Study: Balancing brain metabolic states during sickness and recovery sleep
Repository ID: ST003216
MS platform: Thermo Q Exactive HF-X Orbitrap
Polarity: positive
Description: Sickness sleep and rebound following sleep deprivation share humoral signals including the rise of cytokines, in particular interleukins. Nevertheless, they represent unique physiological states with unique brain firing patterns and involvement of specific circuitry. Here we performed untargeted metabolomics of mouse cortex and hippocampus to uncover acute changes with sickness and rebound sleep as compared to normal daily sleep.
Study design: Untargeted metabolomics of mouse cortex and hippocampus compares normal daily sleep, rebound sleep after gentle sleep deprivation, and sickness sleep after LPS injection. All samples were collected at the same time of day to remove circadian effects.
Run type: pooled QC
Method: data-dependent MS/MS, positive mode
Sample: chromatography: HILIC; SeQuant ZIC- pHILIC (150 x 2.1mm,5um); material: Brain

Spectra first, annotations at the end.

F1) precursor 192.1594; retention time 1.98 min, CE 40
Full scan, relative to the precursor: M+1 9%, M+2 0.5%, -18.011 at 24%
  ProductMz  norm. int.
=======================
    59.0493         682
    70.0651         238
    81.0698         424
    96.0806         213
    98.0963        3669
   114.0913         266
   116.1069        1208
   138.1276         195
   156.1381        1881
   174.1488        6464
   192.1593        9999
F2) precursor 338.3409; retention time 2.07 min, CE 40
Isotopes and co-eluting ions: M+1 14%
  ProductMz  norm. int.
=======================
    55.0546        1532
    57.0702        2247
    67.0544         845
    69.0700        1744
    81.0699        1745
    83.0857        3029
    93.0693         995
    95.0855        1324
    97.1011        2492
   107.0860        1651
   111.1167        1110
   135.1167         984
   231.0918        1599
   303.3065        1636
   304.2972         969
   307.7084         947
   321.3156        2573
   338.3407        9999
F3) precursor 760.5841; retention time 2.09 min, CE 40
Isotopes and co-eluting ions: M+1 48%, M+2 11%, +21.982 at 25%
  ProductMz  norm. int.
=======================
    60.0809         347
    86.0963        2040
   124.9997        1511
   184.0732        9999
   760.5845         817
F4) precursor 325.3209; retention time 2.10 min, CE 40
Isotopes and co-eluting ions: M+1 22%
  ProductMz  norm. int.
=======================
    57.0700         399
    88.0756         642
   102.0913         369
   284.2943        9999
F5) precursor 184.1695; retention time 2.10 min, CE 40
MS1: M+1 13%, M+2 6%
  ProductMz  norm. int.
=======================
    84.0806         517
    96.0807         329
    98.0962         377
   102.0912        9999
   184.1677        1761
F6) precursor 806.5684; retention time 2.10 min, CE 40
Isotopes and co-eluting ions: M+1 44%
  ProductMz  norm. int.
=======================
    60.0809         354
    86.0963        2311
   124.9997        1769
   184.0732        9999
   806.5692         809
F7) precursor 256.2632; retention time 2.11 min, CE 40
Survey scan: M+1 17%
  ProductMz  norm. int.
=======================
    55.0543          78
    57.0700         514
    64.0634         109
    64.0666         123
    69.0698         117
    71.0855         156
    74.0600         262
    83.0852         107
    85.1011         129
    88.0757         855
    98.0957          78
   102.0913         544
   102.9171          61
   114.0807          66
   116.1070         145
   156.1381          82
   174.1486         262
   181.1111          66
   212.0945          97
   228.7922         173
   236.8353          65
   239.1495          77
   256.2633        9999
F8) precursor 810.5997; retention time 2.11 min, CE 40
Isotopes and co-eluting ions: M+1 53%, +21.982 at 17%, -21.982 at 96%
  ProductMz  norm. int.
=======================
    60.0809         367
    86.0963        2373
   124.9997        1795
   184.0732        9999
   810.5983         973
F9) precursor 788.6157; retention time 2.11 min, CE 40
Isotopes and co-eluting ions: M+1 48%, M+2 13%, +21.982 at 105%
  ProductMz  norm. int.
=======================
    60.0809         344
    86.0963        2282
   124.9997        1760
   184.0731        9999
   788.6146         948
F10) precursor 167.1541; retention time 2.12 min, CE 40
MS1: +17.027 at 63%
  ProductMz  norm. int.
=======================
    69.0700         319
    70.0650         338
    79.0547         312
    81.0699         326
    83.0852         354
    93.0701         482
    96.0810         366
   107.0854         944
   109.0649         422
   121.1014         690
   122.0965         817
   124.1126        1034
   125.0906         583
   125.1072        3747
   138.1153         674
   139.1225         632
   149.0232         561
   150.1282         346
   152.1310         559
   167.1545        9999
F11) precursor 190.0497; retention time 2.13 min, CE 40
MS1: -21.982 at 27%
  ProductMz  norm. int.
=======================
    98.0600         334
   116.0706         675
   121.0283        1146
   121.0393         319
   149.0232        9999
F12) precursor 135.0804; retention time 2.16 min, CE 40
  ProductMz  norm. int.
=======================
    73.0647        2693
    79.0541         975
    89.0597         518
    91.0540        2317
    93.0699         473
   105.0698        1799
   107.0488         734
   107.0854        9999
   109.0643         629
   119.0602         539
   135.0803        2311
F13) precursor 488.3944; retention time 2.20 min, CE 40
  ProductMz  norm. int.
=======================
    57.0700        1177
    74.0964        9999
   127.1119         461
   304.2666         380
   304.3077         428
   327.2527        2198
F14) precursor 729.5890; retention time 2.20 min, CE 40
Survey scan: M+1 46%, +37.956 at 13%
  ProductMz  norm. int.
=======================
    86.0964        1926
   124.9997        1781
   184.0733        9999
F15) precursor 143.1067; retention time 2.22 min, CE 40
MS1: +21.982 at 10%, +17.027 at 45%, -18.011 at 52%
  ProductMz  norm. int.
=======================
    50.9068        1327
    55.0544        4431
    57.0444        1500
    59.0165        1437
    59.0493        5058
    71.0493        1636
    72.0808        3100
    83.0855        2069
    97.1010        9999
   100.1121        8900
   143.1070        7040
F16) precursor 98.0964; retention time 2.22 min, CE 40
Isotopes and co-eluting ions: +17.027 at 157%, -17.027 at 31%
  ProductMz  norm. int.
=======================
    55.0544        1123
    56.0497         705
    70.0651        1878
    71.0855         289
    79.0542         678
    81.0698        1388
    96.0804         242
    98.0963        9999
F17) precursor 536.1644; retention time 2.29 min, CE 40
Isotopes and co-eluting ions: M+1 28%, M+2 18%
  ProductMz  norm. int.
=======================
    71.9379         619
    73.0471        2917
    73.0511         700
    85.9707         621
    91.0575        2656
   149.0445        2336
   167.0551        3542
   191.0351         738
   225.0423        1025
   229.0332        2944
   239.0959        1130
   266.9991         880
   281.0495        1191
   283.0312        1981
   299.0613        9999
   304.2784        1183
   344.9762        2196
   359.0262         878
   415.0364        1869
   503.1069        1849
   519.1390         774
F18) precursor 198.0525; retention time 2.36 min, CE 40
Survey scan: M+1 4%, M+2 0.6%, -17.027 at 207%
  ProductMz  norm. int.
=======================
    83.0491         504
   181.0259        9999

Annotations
F1 (192.1594): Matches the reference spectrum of Triisopropanolamine. Formula C9H21NO3, ion [M+H]+, structure CC(O)CN(CC(C)O)CC(C)O. No standard was run, so an isomer is possible.
Annotated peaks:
m/z 192.1593 C9H22NO3+ precursor
m/z 174.1488 C9H20NO2+
m/z 156.1381 C9H18NO+
m/z 138.1276 C9H16N+
m/z 116.1069 C6H14NO+
m/z 114.0913 C6H12NO+
m/z 98.0963 C6H12N+
m/z 96.0806 C6H10N+
m/z 81.0698 C6H9+
m/z 59.0493 C3H7O+
F2 (338.3409): Ion formula C22H44NO+; adduct and structure open. Estimated probability 1.00.
Annotated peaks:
m/z 338.3407 C22H44NO+ precursor
m/z 321.3156 C22H41O+
m/z 135.1167 C10H15+
m/z 111.1167 C8H15+
m/z 107.0860 C8H11+
m/z 97.1011 C7H13+
m/z 95.0855 C7H11+
m/z 93.0693 C7H9+
m/z 83.0857 C6H11+
m/z 81.0699 C6H9+
m/z 69.0700 C5H9+
m/z 67.0544 C5H7+
m/z 57.0702 C4H9+
m/z 55.0546 C4H7+
F3 (760.5841): Lipid: PC 34:1 (C42H82NO8P, [M+H]+). Sum composition; the individual chains are not resolved.
Annotated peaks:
m/z 760.5845 C42H83NO8P+ precursor
m/z 184.0732 C5H15NO4P+
m/z 124.9997 C2H6O4P+
m/z 86.0963 C5H12N+
F4 (325.3209): Best ion formula, uncertain: C20H41N2O+.
Annotated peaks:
m/z 284.2943 C18H38NO+
m/z 88.0756 C4H10NO+
F5 (184.1695): Ion C11H22NO+, likely [M+H]+ of C11H21NO; structure open.
Annotated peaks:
m/z 184.1677 C11H22NO+ precursor
m/z 102.0912 C5H12NO+
m/z 84.0806 C5H10N+
F6 (806.5684): phosphatidylcholine; PC 38:6; C46H80NO8P; [M+H]+. Only the total of carbons and double bonds is known.
Annotated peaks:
m/z 806.5692 C46H81NO8P+ precursor
m/z 184.0732 C5H15NO4P+
m/z 124.9997 C2H6O4P+
m/z 86.0963 C5H12N+
F7 (256.2632): Ion formula C16H34NO+; adduct and structure open. Class: Fatty Acyls. May be an in-source fragment.
Annotated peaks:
m/z 256.2633 C16H34NO+ precursor
m/z 156.1381 C9H18NO+
m/z 116.1070 C6H14NO+
m/z 102.0913 C5H12NO+
m/z 98.0957 C6H12N+
m/z 88.0757 C4H10NO+
m/z 85.1011 C6H13+
m/z 83.0852 C6H11+
m/z 74.0600 C3H8NO+
m/z 71.0855 C5H11+
m/z 69.0698 C5H9+
m/z 57.0700 C4H9+
m/z 55.0543 C4H7+
F8 (810.5997): phosphatidylcholine; PC 38:4; C46H84NO8P; [M+H]+.
Annotated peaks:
m/z 810.5983 C46H85NO8P+ precursor
m/z 184.0732 C5H15NO4P+
m/z 124.9997 C2H6O4P+
m/z 86.0963 C5H12N+
F9 (788.6157): [M+H]+ of PC 36:1, C44H86NO8P (rule-based lipid annotation).
Annotated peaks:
m/z 788.6146 C44H87NO8P+ precursor
m/z 184.0731 C5H15NO4P+
m/z 124.9997 C2H6O4P+
m/z 86.0963 C5H12N+
F10 (167.1541): Ion formula C10H19N2+; adduct and structure open. Estimated probability 0.98.
Annotated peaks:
m/z 167.1545 C10H19N2+ precursor
m/z 150.1282 C10H16N+
m/z 139.1225 C8H15N2+
m/z 125.1072 C7H13N2+
m/z 124.1126 C8H14N+
m/z 122.0965 C8H12N+
m/z 121.1014 C9H13+
m/z 107.0854 C8H11+
m/z 96.0810 C6H10N+
m/z 93.0701 C7H9+
m/z 83.0852 C6H11+
m/z 81.0699 C6H9+
m/z 79.0547 C6H7+
m/z 70.0650 C4H8N+
m/z 69.0700 C5H9+
F11 (190.0497): Ion formula C10H8NO3+; adduct and structure open. Estimated probability 0.99.
Annotated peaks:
m/z 149.0232 C8H5O3+
m/z 121.0283 C7H5O2+
F12 (135.0804): Ion formula C9H11O+; adduct and structure open. Class: Benzene and substituted derivatives. Estimated probability 1.00.
Annotated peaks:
m/z 135.0803 C9H11O+ precursor
m/z 109.0643 C7H9O+
m/z 107.0854 C8H11+
m/z 107.0488 C7H7O+
m/z 105.0698 C8H9+
m/z 93.0699 C7H9+
m/z 91.0540 C7H7+
m/z 79.0541 C6H7+
F13 (488.3944): Ion formula C27H54NO6+; adduct and structure open. Estimated probability 1.00.
Annotated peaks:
m/z 327.2527 C19H35O4+
m/z 127.1119 C8H15O+
m/z 57.0700 C4H9+
F14 (729.5890): Lipid: SM 36:2;O2 (C41H81N2O6P, [M+H]+).
Annotated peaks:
m/z 184.0733 C5H15NO4P+
m/z 124.9997 C2H6O4P+
m/z 86.0964 C5H12N+
F15 (143.1067): Ion formula C8H15O2+; adduct and structure open. Estimated probability 1.00.
Annotated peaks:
m/z 143.1070 C8H15O2+ precursor
m/z 97.1010 C7H13+
m/z 83.0855 C6H11+
m/z 71.0493 C4H7O+
m/z 59.0493 C3H7O+
m/z 55.0544 C4H7+
F16 (98.0964): Ion formula C6H12N+; adduct and structure open. May be an in-source fragment.
Annotated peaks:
m/z 98.0963 C6H12N+ precursor
m/z 81.0698 C6H9+
m/z 71.0855 C5H11+
m/z 70.0651 C4H8N+
m/z 56.0497 C3H6N+
m/z 55.0544 C4H7+
F17 (536.1644): Unknown.
F18 (198.0525): Ion formula C5H13NO5P+; adduct and structure open. Estimated probability 0.99.
Ranked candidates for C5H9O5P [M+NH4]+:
O=P12OCC(CO)(CO1)CO2: 0.22
something else: 0.78
Annotated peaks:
m/z 181.0259 C5H10O5P+
m/z 83.0491 C5H7O+
